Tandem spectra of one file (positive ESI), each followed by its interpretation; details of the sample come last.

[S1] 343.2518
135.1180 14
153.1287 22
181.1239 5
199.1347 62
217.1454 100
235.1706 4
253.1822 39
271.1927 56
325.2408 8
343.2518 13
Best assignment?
Level 4: C19H34O5 | [M+H]+. RT 13 s.
Assigned peaks: 343.2518 = C19H35O5+ (precursor); 325.2408 = C19H33O4+; 271.1927 = C15H27O4+; 253.1822 = C15H25O3+; 217.1454 = C11H21O4+; 199.1347 = C11H19O3+; 181.1239 = C11H17O2+; 153.1287 = C10H17O+; 135.1180 = C10H15+

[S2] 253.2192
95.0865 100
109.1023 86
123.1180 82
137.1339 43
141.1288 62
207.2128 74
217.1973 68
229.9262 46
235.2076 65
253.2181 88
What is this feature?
Best ion formula, uncertain: C16H29O2+. Confidence 0.56. RT 297 s.
Assigned peaks: 253.2181 = C16H29O2+ (precursor); 235.2076 = C16H27O+; 217.1973 = C16H25+; 207.2128 = C15H27+; 141.1288 = C9H17O+; 137.1339 = C10H17+; 123.1180 = C9H15+; 109.1023 = C8H13+; 95.0865 = C7H11+

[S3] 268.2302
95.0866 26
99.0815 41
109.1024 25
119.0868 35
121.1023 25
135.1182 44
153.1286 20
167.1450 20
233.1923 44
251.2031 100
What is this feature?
The ion is C16H30NO2+. Confidence 0.99. RT 329 s.
Assigned peaks: 251.2031 = C16H27O2+; 233.1923 = C16H25O+; 167.1450 = C11H19O+; 153.1286 = C10H17O+; 135.1182 = C10H15+; 121.1023 = C9H13+; 119.0868 = C9H11+; 109.1024 = C8H13+; 99.0815 = C6H11O+; 95.0866 = C7H11+

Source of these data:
Organism or sample type: Mus musculus
Mass spectrometer: LTQ Orbitrap Velos
Preparation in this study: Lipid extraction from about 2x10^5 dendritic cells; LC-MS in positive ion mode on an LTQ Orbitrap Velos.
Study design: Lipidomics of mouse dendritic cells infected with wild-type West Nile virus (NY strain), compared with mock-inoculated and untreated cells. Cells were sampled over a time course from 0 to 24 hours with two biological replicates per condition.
Sample metadata: treatment: mock inoculum; time: 12 h; method: lipidomics, positive mode, LTQ Orbitrap Velos; material: dendritic cells
Project: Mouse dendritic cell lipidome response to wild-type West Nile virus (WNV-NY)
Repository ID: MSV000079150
